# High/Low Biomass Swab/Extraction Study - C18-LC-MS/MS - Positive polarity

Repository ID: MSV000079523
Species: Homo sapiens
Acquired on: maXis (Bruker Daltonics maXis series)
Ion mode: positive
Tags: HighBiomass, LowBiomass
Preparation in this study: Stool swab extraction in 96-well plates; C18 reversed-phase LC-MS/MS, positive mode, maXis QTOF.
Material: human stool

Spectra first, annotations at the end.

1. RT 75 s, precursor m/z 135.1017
- strong, over 10%: 89.0600 [C4H9O2+],98.9598,106.9634,117.0937,129.0919,135.1018 [C6H15O3+ precursor]
- weak, up to 10%: 82.0335,115.9795,116.0780,116.9773,117.1580
2. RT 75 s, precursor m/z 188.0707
- strong, over 10%: 118.0652 [C8H8N+],146.0604 [C9H8NO+],188.0703 [C11H10NO2+ precursor]
- weak, up to 10%: 105.0319,114.9711,115.0585,117.0690 [C9H9+],134.9442,135.0228,142.0656 [C10H8N+],143.0704,144.0447 [C9H6NO+],144.0804 [C10H10N+],144.1054,147.0634,152.0733,165.9845,170.0596 [C11H8NO+]
3. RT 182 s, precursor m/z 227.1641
- strong, over 10%: 99.0803 [C6H11O+],107.0850 [C8H11+],109.0647 [C7H9O+],123.0814 [C8H11O+],127.1126 [C8H15O+],133.1015 [C10H13+],149.0608,151.1149,167.1448 [C11H19O+],168.1355,169.1226 [C10H17O2+],173.1306,186.1522,191.1416 [C13H19O+],208.1367,209.1533 [C13H21O2+],210.1575,227.1658 [C13H23O3+ precursor]
4. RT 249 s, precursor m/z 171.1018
- strong, over 10%: 83.0505 [C5H7O+],93.0708 [C7H9+],97.0662 [C6H9O+],99.0440 [C5H7O2+],100.0466,101.0238 [C4H5O3+],105.0327 [C7H5O+],107.0859 [C8H11+],111.0440 [C6H7O2+],111.0850,113.0583 [C6H9O2+],115.0447,115.9667,125.0967 [C8H13O+],141.0065,153.0914 [C9H13O2+],157.1012,171.1016 [C9H15O3+ precursor]
5. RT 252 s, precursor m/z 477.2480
- strong, over 10%: 117.0915 [C6H13O2+],163.0753 [C10H11O2+],164.0777,239.1285 [C13H19O4+],240.1309
- weak, up to 10%: 105.0338 [C7H5O+],118.0916,123.0435,210.1034,245.9342,258.1040,261.1064,356.1421,358.1598
6. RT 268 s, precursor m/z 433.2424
- strong, over 10%: 97.1009 [C7H13+],125.0964 [C8H13O+],143.1075 [C8H15O2+],171.1015 [C9H15O3+],172.1056,189.1134 [C9H17O4+],227.1289 [C12H19O4+],245.1393 [C12H21O5+],247.1456,397.2271,398.2314,415.2352 [C21H35O8+],416.2397
- weak, up to 10%: 121.1079,209.0570,223.1414,246.1413,380.2074
7. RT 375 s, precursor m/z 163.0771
- strong, over 10%: 105.0340 [C7H5O+],163.0772 [C10H11O2+ precursor]
- weak, up to 10%: 106.0367
8. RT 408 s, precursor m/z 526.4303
- strong, over 10%: 133.0858,177.1124,221.1363,327.2019 [C14H31O8+],509.4041 [C27H57O8+],510.4076,526.4316 [C27H60NO8+ precursor]
- weak, up to 10%: 89.0584,99.1160 [C7H15+],134.0882,183.2088,243.1563,283.1697,328.2052,377.3281 [C21H45O5+],428.2637,511.4149,523.3394
9. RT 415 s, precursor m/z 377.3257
- strong, over 10%: 85.1005 [C6H13+],89.0603,113.1312 [C8H17+],127.1466,133.0856,177.1113,195.1223 [C8H19O5+],196.1217,377.3257 [C21H45O5+ precursor]
- weak, up to 10%: 90.0644,91.0794,107.0704 [C4H11O3+],115.8661,179.1569,183.2087,230.1513,249.0999,358.6985
10. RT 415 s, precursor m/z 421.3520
- strong, over 10%: 89.0596,99.1185,133.0849,151.0990,177.1134,239.1499 [C10H23O6+],240.1568,421.3500 [C23H49O6+ precursor]
- weak, up to 10%: 86.1039,112.1217,113.1332 [C8H17+],172.1011,177.1692,178.1185,183.2107 [C13H27+],187.0689,195.1222 [C8H19O5+],323.2282
11. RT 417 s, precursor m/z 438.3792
- strong, over 10%: 89.0585,133.0869,177.1130,239.1489 [C10H23O6+],421.3522 [C23H49O6+],422.3547,438.3790 [C23H52NO6+ precursor]
- weak, up to 10%: 113.1309,128.1526,134.0894,151.0966 [C6H15O4+],156.9269,183.2122 [C13H27+],240.1551,271.2709,377.3289 [C21H45O5+],419.3196,423.3553

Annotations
1 (135.1017): Likely formula C6H14O3 ([M+H]+, ion C6H15O3+). Estimated probability 0.97.
Possible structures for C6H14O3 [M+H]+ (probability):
  2-(2-Ethoxyethoxy)ethanol, CCOCCOCCO: 0.25
  something else: 0.75
2 (188.0707): Ion formula C11H10NO2+; adduct and structure open.
3 (227.1641): Ion formula C13H23O3+; adduct and structure open. Estimated probability 0.94.
Possible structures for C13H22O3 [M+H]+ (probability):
  6,6-dimethyl-2,5,10-undecanetrione, CC(=O)CCCC(C)(C)C(=O)CCC(C)=O: 0.10
  4-(3,3-dihydroxybutyl)-3,5,5-trimethylcyclohex-2-en-1-one, CC1=CC(=O)CC(C)(C)C1CCC(C)(O)O: 0.05
  something else: 0.85
4 (171.1018): Ion formula C9H15O3+; adduct and structure open. Estimated probability 0.97.
5 (477.2480): Ion formula C26H37O8+; adduct and structure open. Class: Benzene and substituted derivatives.
6 (433.2424): Ion formula probably C21H37O9+.
7 (163.0771): Ion formula C10H11O2+; adduct and structure open.
Possible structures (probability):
  Allyl benzoate, C=CCOC(=O)c1ccccc1 as [M+H]+: 0.30
  Benzoylacetone, CC(=O)CC(=O)c1ccccc1 as [M+H]+: 0.11
  3-hydroxypropyl benzoate, O=C(OCCCO)c1ccccc1 as [M+H-H2O]+: 0.06
  something else: 0.53
8 (526.4303): Likely formula C27H56O8 ([M+NH4]+, ion C27H60NO8+).
Possible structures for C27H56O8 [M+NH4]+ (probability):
  CC(C)CCCCCCCCCCOCCOCCOCCOCCOCCOCCOCCO: 0.16
  CCCCCCCCCCCCCOCCOCCOCCOCCOCCOCCOCCO: 0.13
  something else: 0.71
9 (377.3257): Likely formula C21H44O5 ([M+H]+, ion C21H45O5+). Class: Organooxygen compounds. Estimated probability 0.91.
Possible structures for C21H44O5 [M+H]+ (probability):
  2-[2-[2-(2-tridecoxyethoxy)ethoxy]ethoxy]ethanol, CCCCCCCCCCCCCOCCOCCOCCOCCO: 0.43
  2-[2-[2-[2-(11-methyldodecoxy)ethoxy]ethoxy]ethoxy]ethanol, CC(C)CCCCCCCCCCOCCOCCOCCOCCO: 0.05
  something else: 0.52
10 (421.3520): Likely formula C23H48O6 ([M+H]+, ion C23H49O6+).
Possible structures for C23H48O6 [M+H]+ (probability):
  2-[2-[2-[2-(2-tridecoxyethoxy)ethoxy]ethoxy]ethoxy]ethanol, CCCCCCCCCCCCCOCCOCCOCCOCCOCCO: 0.46
  CC(C)CC(C)CC(C)CC(C)COCCOCCOCCOCCOCCO: 0.04
  CC(C)CC(C)CCCC(C)CCOCCOCCOCCOCCOCCO: 0.03
  something else: 0.47
11 (438.3792): Likely formula C23H48O6 ([M+NH4]+, ion C23H52NO6+). Class: Organooxygen compounds. Estimated probability 0.93.
Possible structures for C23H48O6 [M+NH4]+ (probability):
  2-[2-[2-[2-(2-tridecoxyethoxy)ethoxy]ethoxy]ethoxy]ethanol, CCCCCCCCCCCCCOCCOCCOCCOCCOCCO: 0.37
  CCCCCCCCCCC(C)COCCOCCOCCOCCOCCO (in silico): 0.03
  something else: 0.60
